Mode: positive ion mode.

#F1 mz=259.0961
109.028, 86 C6H5O2+ (loss of C9H10O2); 123.044, 20 C7H7O2+ (loss of C8H8O2); 137.060, 40 C8H9O2+ (loss of C7H6O2); 175.148, 29; 177.054, 67 C10H9O3+ (loss of C5H6O); 181.065, 38 C13H9O+ (loss of C2H6O3); 198.067, 29 C13H10O2+•; 199.075, 35 C13H11O2+ (loss of C2H4O2);
213.091, 239 C14H13O2+ (loss of CH2O2); 217.086, 20 C13H13O3+ (loss of C2H2O); 227.070, 45 C14H11O3+ (loss of CH4O); 231.101, 32 C14H15O3+ (loss of CO); 241.086, 177 C15H13O3+ (loss of H2O); 259.096, 1000 C15H15O4+ precursor
-> C15H15O4+; most likely C15H14O4 as [M+H]+. No structure assigned. (p = 0.92). Retention 469 s.

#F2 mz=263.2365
67.054, 451 C5H7+ (loss of C13H24O); 81.070, 695 C6H9+ (loss of C12H22O); 83.085, 144 C6H11+ (loss of C12H20O); 93.070, 136 C7H9+ (loss of C11H22O); 95.085, 681 C7H11+ (loss of C11H20O); 107.085, 121 C8H11+ (loss of C10H20O); 109.101, 466 C8H13+ (loss of C10H18O); 121.101, 176 C9H13+ (loss of C9H18O);
123.117, 266 C9H15+ (loss of C9H16O); 133.101, 151 C10H13+ (loss of C8H18O); 161.132, 124 C12H17+ (loss of C6H14O); 163.148, 118 C12H19+ (loss of C6H12O); 245.226, 375 C18H29+ (loss of H2O); 263.236, 1000 C18H31O+ precursor
-> The ion is C18H31O+. Likely class: Fatty Acyls. (p = 1.00). Retention 449 s.

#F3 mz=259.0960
109.028, 75 C6H5O2+ (loss of C9H10O2); 123.044, 23 C7H7O2+ (loss of C8H8O2); 137.059, 44 C8H9O2+ (loss of C7H6O2); 177.054, 57 C10H9O3+ (loss of C5H6O); 181.065, 34 C13H9O+ (loss of C2H6O3); 198.067, 25 C13H10O2+•; 199.075, 35 C13H11O2+ (loss of C2H4O2); 213.091, 232 C14H13O2+ (loss of CH2O2);
214.094, 18; 217.086, 17 C13H13O3+ (loss of C2H2O); 227.070, 45 C14H11O3+ (loss of CH4O); 231.101, 33 C14H15O3+ (loss of CO); 241.085, 177 C15H13O3+ (loss of H2O); 259.096, 1000 C15H15O4+ precursor
-> The ion is C15H15O4+. (p = 1.00). Retention 445 s.

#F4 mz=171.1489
72.044, 307 C3H6NO+ (loss of C6H13N); 83.085, 81 C6H11+ (loss of C3H8N2O); 84.044, 28 C4H6NO+ (loss of C5H13N); 89.071, 577 C3H9N2O+ (loss of C6H10); 100.112, 41 C6H14N+ (loss of C3H5NO); 109.101, 32 C8H13+ (loss of CH6N2O); 130.050, 58; 171.149, 1000 C9H19N2O+ precursor
-> C9H19N2O+; most likely C9H18N2O as [M+H]+. No structure assigned. (p = 0.93). Retention 448 s.
Possible structures for C9H18N2O [M+H]+ (probability): 3-Cyclohexyl-1,1-dimethylurea, CN(C)C(=O)NC1CCCCC1 (0.14); other (0.86)

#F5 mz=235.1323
57.070, 80 C4H9+ (loss of C10H10O3); 119.085, 73 C9H11+ (loss of C5H8O3); 147.117, 89 C11H15+ (loss of C3H4O3); 157.101, 142 C12H13+ (loss of C2H6O3); 159.117, 167 C12H15+ (loss of C2H4O3); 161.096, 73 C11H13O+ (loss of C3H6O2); 175.111, 155 C12H15O+ (loss of C2H4O2); 179.106, 151 C11H15O2+ (loss of C3H4O);
185.096, 114 C13H13O+ (loss of CH6O2); 189.127, 126 C13H17O+ (loss of CH2O2); 191.070, 117 C11H11O3+ (loss of C3H8); 203.106, 102 C13H15O2+ (loss of CH4O); 217.085, 132; 235.133, 1000 C14H19O3+ precursor
-> The ion is C14H19O3+. Likely class: Pyrans. (p = 1.00). Retention 458 s.

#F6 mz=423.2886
57.070, 130 C4H9+; 69.070, 671 C5H9+; 71.049, 107 C4H7O+; 81.070, 153 C6H9+; 83.085, 257 C6H11+; 95.085, 169 C7H11+; 107.085, 145 C8H11+; 109.101, 116 C8H13+;
135.117, 113 C10H15+; 189.091, 113 C12H13O2+; 229.122, 126 C15H17O2+ (loss of C13H22O); 281.153, 150 C19H21O2+ (loss of C9H18O); 405.279, 238 C28H37O2+ (loss of H2O); 423.288, 1000 C28H39O3+ precursor
-> The ion is C28H39O3+. (p = 1.00). Retention 467 s.

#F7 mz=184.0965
72.081, 50 C4H10N+ (loss of C5H4O3); 114.956, 45; 115.964, 48; 116.972, 63; 117.979, 87; 125.060, 268 C7H9O2+ (loss of C2H5NO); 132.967, 49; 139.075, 335 C8H11O2+ (loss of CH3NO);
139.988, 46; 142.050, 61 C6H8NO3+ (loss of C3H6); 157.086, 48 C8H13O3+ (loss of HCN); 166.085, 79 C9H12NO2+ (loss of H2O); 167.070, 199 C9H11O3+ (loss of NH3); 184.096, 1000 C9H14NO3+ precursor
-> The ion is C9H14NO3+. (p = 0.99). Retention 446 s.

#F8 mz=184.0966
114.956, 109; 115.964, 85; 116.972, 115; 117.980, 157; 125.060, 247 C7H9O2+ (loss of C2H5NO); 132.967, 103; 139.075, 344 C8H11O2+ (loss of CH3NO); 139.988, 73;
140.995, 70; 141.983, 80; 161.969, 77; 166.085, 93 C9H12NO2+ (loss of H2O); 167.070, 200 C9H11O3+ (loss of NH3); 184.096, 1000 C9H14NO3+ precursor
-> The ion is C9H14NO3+. (p = 0.99). Retention 465 s.

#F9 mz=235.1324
119.085, 74 C9H11+ (loss of C5H8O3); 147.117, 89 C11H15+ (loss of C3H4O3); 157.101, 131 C12H13+ (loss of C2H6O3); 159.117, 149 C12H15+ (loss of C2H4O3); 161.096, 77 C11H13O+ (loss of C3H6O2); 175.111, 175 C12H15O+ (loss of C2H4O2); 179.106, 123 C11H15O2+ (loss of C3H4O); 185.096, 118 C13H13O+ (loss of CH6O2);
189.127, 116 C13H17O+ (loss of CH2O2); 191.070, 122 C11H11O3+ (loss of C3H8); 193.122, 69 C12H17O2+ (loss of C2H2O); 203.106, 116 C13H15O2+ (loss of CH4O); 217.086, 131; 235.133, 1000 C14H19O3+ precursor
-> The ion is C14H19O3+. Likely class: Pyrans. (p = 1.00). Retention 469 s.

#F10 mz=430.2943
161.132, 103 C12H17+; 170.117, 298 C9H16NO2+ (*c1c(O)c(C(C)CC)n(C)c1O); 182.117, 261 C10H16NO2+; 196.096, 73 C10H14NO3+ (*C(=O)c1c(O)c(C(C)CC)n(C)c1O); 196.133, 62 C11H18NO2+; 214.107, 1000 C10H16NO4+; 215.110, 68; 316.226, 69 C20H30NO2+ (loss of C6H10O2);
340.226, 103 C22H30NO2+ (loss of C4H10O2); 358.237, 119 C22H32NO3+ (*C1C=CC2CC(C)CC(C)C2C1C(=O)c1c(O)c(C(C)CC)n(C)c1O); 394.273, 174 C26H36NO2+ (loss of 2 H2O); 412.283, 800 C26H38NO3+ (loss of H2O); 413.287, 136; 430.294, 136 C26H40NO4+ precursor
-> Level 2: C26H39NO4 | [M+H]+ | CCC(C)c1c(O)c(C(=O)C2C3C(C)CC(C)CC3C=CC2C2(C)OC2C)c(O)n1C. Retention 466 s.

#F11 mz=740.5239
67.055, 295 C5H7+; 69.071, 134 C5H9+; 81.071, 380 C6H9+; 83.085, 85 C6H11+; 93.070, 113 C7H9+; 95.085, 327 C7H11+; 109.101, 150 C8H13+; 121.101, 93 C9H13+;
123.117, 116 C9H15+; 306.278, 254 C20H36NO+; 337.272, 97 C21H37O3+; 599.502, 1000 C39H67O4+ (loss of C2H8NO4P); 600.506, 280; 740.531, 447
-> Lipid: PE 36:4 (C41H74NO8P, [M+H]+). Only the total of carbons and double bonds is known. Retention 454 s.

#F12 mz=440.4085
57.070, 31 C4H9+; 62.060, 142 C2H8NO+; 84.081, 31 C5H10N+; 85.065, 62 C5H9O+; 102.091, 136 C5H12NO+; 123.117, 38 C9H15+; 283.262, 392 C18H35O2+ (loss of C9H19NO); 284.266, 40;
300.289, 111 C18H38NO2+ (loss of C9H16O); 340.320, 657 C21H42NO2+ (loss of C6H12O); 341.323, 81; 440.408, 1000 C27H54NO3+ precursor
-> C27H54NO3+; most likely C27H53NO3 as [M+H]+. No structure assigned. Likely class: Fatty Acyls. (p = 0.98). Retention 438 s.
Possible structures for C27H53NO3 [M+H]+ (probability): CCCCCCCCCCCCCCCC(=O)OCCN1C(C)(C)CC(O)CC1(C)C (in silico) (0.20); other (0.80)

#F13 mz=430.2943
161.132, 105 C12H17+; 170.117, 314 C9H16NO2+; 182.117, 244 C10H16NO2+; 196.096, 74 C10H14NO3+; 196.133, 64 C11H18NO2+; 214.107, 1000 C10H16NO4+; 311.294, 429; 340.226, 105 C22H30NO2+ (loss of C4H10O2);
358.237, 115 C22H32NO3+ (loss of C4H8O); 389.244, 357; 394.273, 176 C26H36NO2+ (loss of 2 H2O); 412.284, 813 C26H38NO3+ (loss of H2O); 413.287, 153; 430.296, 138 C26H40NO4+ precursor
-> C26H40NO4+; most likely C26H39NO4 as [M+H]+. No structure assigned. (p = 0.99). Retention 455 s.
Possible structures for C26H39NO4 [M+H]+ (probability): CCC(C)c1c(O)c(C(=O)C2C3C(C)CC(C)CC3C=CC2C2(C)OC2C)c(O)n1C (0.17); C=C(C(C)O)C1C=CC2CC(C)CC(C)C2C1C(O)=C1C(=O)C(C(C)CC)N(C)C1=O (0.06); other (0.77)

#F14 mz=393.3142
57.070, 140 C4H9+; 69.070, 641 C5H9+; 83.085, 199 C6H11+; 95.085, 114 C7H11+; 109.101, 111 C8H13+; 125.132, 82 C9H17+; 149.023, 132; 201.127, 175 C14H17O+ (loss of C14H24);
227.143, 148 C16H19O+ (loss of C12H22); 249.163, 119 C19H21+ (loss of C9H20O); 267.174, 1000 C19H23O+ (loss of C9H18); 268.178, 183; 375.304, 331 C28H39+ (loss of H2O); 393.315, 486 C28H41O+ precursor
-> The ion is C28H41O+. Likely class: Steroids and steroid derivatives. (p = 0.96). Retention 442 s.

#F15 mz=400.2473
81.070, 121 C6H9+; 84.044, 133 C4H6NO+; 105.070, 227 C8H9+; 107.085, 181 C8H11+; 109.101, 155 C8H13+; 145.101, 281 C11H13+; 159.117, 134 C12H15+; 178.086, 145 C10H12NO2+;
188.055, 107; 196.097, 356 C10H14NO3+; 201.163, 1000 C15H21+ (loss of C9H13NO4); 202.167, 112; 382.237, 209 C24H32NO3+ (loss of H2O); 400.247, 377 C24H34NO4+ precursor
-> C24H33NO4, [M+H]+: Altersetin or an isomer (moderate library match). CC=CC=CC1C=CC2CC(C)CCC2C1(C)C(O)=C1C(=O)C(C(C)O)N=C1O Could also be CC=CC=CC1C=CC2CC(C)CCC2C1(C)C(=O)c1c(O)[nH]c(C(C)O)c1O. Compound class: Organoheterocyclic compounds / Pyrrolines. Retention 450 s.

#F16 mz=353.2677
67.054, 335 C5H7+; 81.070, 548 C6H9+; 93.070, 260 C7H9+; 95.085, 552 C7H11+; 107.085, 260 C8H11+; 109.101, 368 C8H13+; 121.101, 310 C9H13+; 123.117, 218 C9H15+;
135.117, 296 C10H15+; 149.132, 254 C11H17+; 163.148, 190 C12H19+ (loss of C9H18O4); 173.132, 202 C13H17+ (loss of C8H20O4); 243.210, 374 C18H27+ (loss of C3H10O4); 261.221, 1000 C18H29O+ (loss of C3H8O3)
-> Lipid MG 18:3 (C21H36O4, [M+H]+); chains and positions are not fixed. (p = 0.92). Retention 447 s.

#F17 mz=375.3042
57.070, 113 C4H9+; 69.070, 575 C5H9+; 81.070, 105 C6H9+; 83.085, 184 C6H11+; 95.085, 108 C7H11+; 157.101, 253 C12H13+; 209.132, 82 C16H17+ (loss of C12H22); 249.163, 269 C19H21+ (loss of C9H18);
250.170, 150 C19H22+•; 250.252, 101; 251.179, 131 C19H23+ (loss of C9H16); 268.263, 83; 314.268, 192; 375.304, 1000 C28H39+ precursor
-> The ion is C28H39+. (p = 1.00). Retention 435 s.

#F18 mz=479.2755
353.208, 233 C21H30NaO3+ (loss of C7H10O2); 354.211, 27; 355.223, 14 C21H32NaO3+ (loss of C7H8O2); 371.218, 63 C21H32NaO4+ (loss of C7H8O); 394.235, 14; 479.275, 1000 C28H40NaO5+ precursor
-> C28H40NaO5+; most likely C28H40O5 as [M+Na]+. No structure assigned. (p = 0.91). Retention 465 s.

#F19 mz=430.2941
161.132, 133 C12H17+; 163.148, 69 C12H19+; 170.117, 351 C9H16NO2+ (*c1c(O)c(C(C)CC)n(C)c1O); 182.117, 263 C10H16NO2+; 196.096, 70 C10H14NO3+ (*C(=O)c1c(O)c(C(C)CC)n(C)c1O); 196.133, 71 C11H18NO2+; 214.107, 1000 C10H16NO4+; 316.226, 67 C20H30NO2+ (loss of C6H10O2);
340.226, 118 C22H30NO2+ (loss of C4H10O2); 358.237, 116 C22H32NO3+ (*C1C=CC2CC(C)CC(C)C2C1C(=O)c1c(O)c(C(C)CC)n(C)c1O); 394.273, 190 C26H36NO2+ (loss of 2 H2O); 412.283, 836 C26H38NO3+ (loss of H2O); 413.287, 144; 430.293, 251 C26H40NO4+ precursor
-> C26H39NO4, [M+H]+, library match (level 2). SMILES CCC(C)c1c(O)c(C(=O)C2C3C(C)CC(C)CC3C=CC2C2(C)OC2C)c(O)n1C. Retention 443 s.

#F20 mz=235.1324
57.070, 79 C4H9+ (loss of C10H10O3); 147.116, 87 C11H15+ (loss of C3H4O3); 157.101, 131 C12H13+ (loss of C2H6O3); 159.116, 143 C12H15+ (loss of C2H4O3); 175.111, 168 C12H15O+ (loss of C2H4O2); 179.106, 153 C11H15O2+ (loss of C3H4O); 185.096, 112 C13H13O+ (loss of CH6O2); 189.127, 127 C13H17O+ (loss of CH2O2);
191.070, 89 C11H11O3+ (loss of C3H8); 191.143, 65 C13H19O+ (loss of CO2); 193.122, 74 C12H17O2+ (loss of C2H2O); 203.106, 109 C13H15O2+ (loss of CH4O); 217.085, 86; 235.132, 1000 C14H19O3+ precursor
-> The ion is C14H19O3+. Likely class: Pyrans. Possibly formed in the source. (p = 1.00). Retention 435 s.

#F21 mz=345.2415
95.049, 1000 C6H7O+; 95.085, 296 C7H11+; 109.101, 902 C8H13+; 121.101, 320 C9H13+; 123.044, 942 C7H7O2+; 125.059, 269 C7H9O2+; 135.117, 375 C10H15+; 155.070, 742 C8H11O3+ (loss of C14H22);
189.163, 469 C14H21+ (loss of C8H12O3); 191.179, 471 C14H23+ (loss of C8H10O3); 295.205, 482 C21H27O+ (loss of CH6O2); 313.215, 309 C21H29O2+ (loss of CH4O); 327.231, 368 C22H31O2+ (loss of H2O); 345.242, 642 C22H33O3+ precursor
-> The ion is C22H33O3+. Likely class: Prenol lipids. (p = 1.00). Retention 440 s.

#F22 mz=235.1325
57.070, 67 C4H9+ (loss of C10H10O3); 119.085, 64 C9H11+ (loss of C5H8O3); 147.117, 82 C11H15+ (loss of C3H4O3); 157.101, 130 C12H13+ (loss of C2H6O3); 159.117, 157 C12H15+ (loss of C2H4O3); 175.111, 155 C12H15O+ (loss of C2H4O2); 179.106, 146 C11H15O2+ (loss of C3H4O); 185.096, 112 C13H13O+ (loss of CH6O2);
189.127, 127 C13H17O+ (loss of CH2O2); 191.070, 90 C11H11O3+ (loss of C3H8); 193.122, 71 C12H17O2+ (loss of C2H2O); 203.106, 107 C13H15O2+ (loss of CH4O); 217.086, 91; 235.132, 1000 C14H19O3+ precursor
-> The ion is C14H19O3+. Likely class: Pyrans. (p = 1.00). Retention 447 s.

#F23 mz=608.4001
58.065, 230 C3H8N+; 100.112, 190 C6H14N+; 114.055, 558 C5H8NO2+; 157.097, 420 C7H13N2O2+; 175.107, 157 C7H15N2O3+; 194.117, 1000 C11H16NO2+; 212.128, 140 C11H18NO3+; 213.159, 180 C11H21N2O2+;
271.165, 136 C13H23N2O4+; 340.222, 137 C17H30N3O4+; 453.306, 792 C23H41N4O5+ (loss of C8H13NO2); 481.301, 788 C24H41N4O6+ (loss of C7H13NO); 568.302, 371; 608.404, 519 C31H54N5O7+ precursor
-> C31H54N5O7+; most likely C31H53N5O7 as [M+H]+. No structure assigned. Likely class: Peptidomimetics. (p = 1.00). Retention 463 s.
Possible structures for C31H53N5O7 [M+H]+ (probability): CCC(C)C1NC(=O)C2CCCN2C(=O)C(C(C)CC)OC(=O)CCNC(=O)C(C)N(C)C(=O)C(C(C)CC)N(C)C1=O (0.07); CCC(C)C1N=C(O)C2CCCN2C(=O)C(CC(C)C)OC(=O)CCN=C(O)C(C)N(C)C(=O)C(C(C)CC)N(C)C1=O (0.06); other (0.87)

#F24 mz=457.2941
57.070, 207 C4H9+; 69.070, 1000 C5H9+; 81.070, 190 C6H9+; 83.085, 356 C6H11+; 95.085, 231 C7H11+; 109.101, 148 C8H13+; 125.060, 219 C7H9O2+; 125.132, 168 C9H17+;
143.070, 169 C7H11O3+; 187.075, 166 C12H11O2+; 189.091, 606 C12H13O2+; 243.138, 344 C16H19O2+; 313.216, 243 C21H29O2+ (loss of C7H12O3); 331.226, 184 C21H31O3+ (loss of C7H10O2)
-> The ion is C28H41O5+. (p = 0.99). Retention 466 s.

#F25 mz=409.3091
57.070, 69 C4H9+; 69.070, 370 C5H9+; 81.070, 75 C6H9+; 83.085, 124 C6H11+; 95.085, 74 C7H11+; 109.101, 73 C8H13+; 171.080, 631 C12H11O+; 173.096, 826 C12H13O+;
175.111, 167 C12H15O+; 187.111, 287 C13H15O+; 191.106, 90 C12H15O2+; 267.174, 175 C19H23O+ (loss of C9H18O); 391.299, 100 C28H39O+ (loss of H2O); 409.309, 1000 C28H41O2+ precursor
-> Tentative composition C28H41O2+. (p = 0.59). Retention 441 s.

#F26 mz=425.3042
69.070, 793 C5H9+; 71.049, 841 C4H7O+; 81.070, 197 C6H9+; 83.085, 336 C6H11+; 95.085, 278 C7H11+; 107.085, 328 C8H11+; 121.101, 207 C9H13+; 123.117, 196 C9H15+;
163.148, 446 C12H19+; 189.091, 268 C12H13O2+; 283.169, 209 C19H23O2+ (loss of C9H18O); 389.283, 217 C28H37O+ (loss of 2 H2O); 407.293, 451 C28H39O2+ (loss of H2O); 425.304, 1000 C28H41O3+ precursor
-> The ion is C28H41O3+. Likely class: Steroids and steroid derivatives. (p = 1.00). Retention 444 s.

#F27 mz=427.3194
57.070, 178 C4H9+; 69.070, 1000 C5H9+; 71.049, 476 C4H7O+; 81.070, 213 C6H9+; 83.085, 372 C6H11+; 95.085, 211 C7H11+; 109.101, 177 C8H13+; 171.080, 506 C12H11O+;
173.096, 655 C12H13O+; 175.111, 188 C12H15O+; 187.111, 212 C13H15O+; 267.174, 172 C19H23O+ (loss of C9H20O2); 409.310, 726 C28H41O2+ (loss of H2O); 427.320, 592 C28H43O3+ precursor
-> The ion is C28H43O3+. (p = 1.00). Retention 440 s.

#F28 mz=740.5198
67.054, 329 C5H7+; 69.070, 120 C5H9+; 79.054, 78 C6H7+; 81.070, 425 C6H9+; 83.085, 100 C6H11+; 93.070, 126 C7H9+; 95.085, 352 C7H11+; 109.101, 176 C8H13+;
121.101, 93 C9H13+; 123.117, 111 C9H15+; 263.237, 80 C18H31O+; 306.278, 201 C20H36NO+; 599.502, 1000 C39H67O4+ (loss of C2H8NO4P); 600.505, 293
-> Lipid: PE 36:4 (C41H74NO8P, [M+H]+). Retention 465 s.

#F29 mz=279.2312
67.054, 665 C5H7+; 69.070, 133 C5H9+; 81.070, 1000 C6H9+ (loss of C12H22O2); 83.085, 122 C6H11+ (loss of C12H20O2); 95.085, 973 C7H11+ (loss of C11H20O2); 97.101, 94 C7H13+ (loss of C11H18O2); 109.101, 764 C8H13+ (loss of C10H18O2); 121.101, 94 C9H13+ (loss of C9H18O2);
123.117, 580 C9H15+ (loss of C9H16O2); 135.117, 91 C10H15+ (loss of C8H16O2); 137.132, 223 C10H17+ (loss of C8H14O2); 245.226, 75; 263.236, 116; 279.231, 809 C18H31O2+ precursor
-> The ion is C18H31O2+. Likely class: Fatty Acyls. (p = 1.00). Retention 460 s.

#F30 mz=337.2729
55.054, 205 C4H7+; 57.034, 198 C3H5O+; 67.054, 485 C5H7+; 69.070, 392 C5H9+; 81.070, 639 C6H9+; 83.085, 281 C6H11+; 93.070, 168 C7H9+; 95.085, 551 C7H11+;
97.101, 163 C7H13+; 107.085, 119 C8H11+; 109.101, 264 C8H13+; 121.101, 109 C9H13+; 123.116, 137 C9H15+; 337.273, 1000 C21H37O3+ precursor
-> The ion is C21H37O3+. (p = 1.00). Retention 449 s.

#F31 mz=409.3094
69.070, 515 C5H9+; 71.085, 557 C5H11+; 81.070, 132 C6H9+; 83.085, 212 C6H11+; 85.065, 119 C5H9O+; 95.085, 137 C7H11+; 107.085, 139 C8H11+; 173.096, 839 C12H13O+;
197.132, 99 C15H17+; 199.148, 99 C15H19+; 267.174, 137 C19H23O+ (loss of C9H18O); 335.166, 177; 391.299, 272 C28H39O+ (loss of H2O); 409.310, 1000 C28H41O2+ precursor
-> The ion is C28H41O2+. (p = 0.93). Retention 455 s.

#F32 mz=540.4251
81.070, 124 C6H9+; 84.081, 54 C5H10N+; 102.091, 273 C5H12NO+; 123.117, 387 C9H15+; 283.263, 454 C18H35O2+; 340.320, 1000 C21H42NO2+; 341.323, 108; 366.335, 43 C23H44NO2+ (loss of C8H14O4);
540.425, 590 C31H58NO6+ precursor
-> The ion is C31H58NO6+. Likely class: Fatty Acyls. (p = 0.99). Retention 446 s.

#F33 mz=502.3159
57.070, 42; 81.070, 40; 85.065, 105 C5H9O+; 91.054, 73 C7H7+; 109.065, 41 C7H9O+; 111.080, 96; 127.075, 56; 133.101, 1000 C10H13+;
134.104, 52; 149.096, 297 C10H13O+; 153.091, 97 C9H13O2+; 171.101, 200 C9H15O3+; 189.112, 167 C9H17O4+
-> C29H40O6, [M+NH4]+: CCCc1ccc(C2OC(C(O)CO)C3OC(c4ccc(CCC)cc4)OC(CCC)C3O2)cc1 or an isomer (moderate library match). Class: Benzenoids > Benzene and substituted derivatives. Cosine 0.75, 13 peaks. Retention 456 s.

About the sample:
Organism or sample type: Alternaria
Mass spectrometer: Q Exactive
Study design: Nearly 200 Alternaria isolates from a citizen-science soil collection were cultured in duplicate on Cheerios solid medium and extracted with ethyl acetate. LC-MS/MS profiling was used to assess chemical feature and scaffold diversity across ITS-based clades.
Material: fungal culture extract
Time: 3 weeks
Extract: ethyl acetate
Method: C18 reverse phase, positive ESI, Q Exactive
Data set: Chemical and Genetic Fungal Diversity
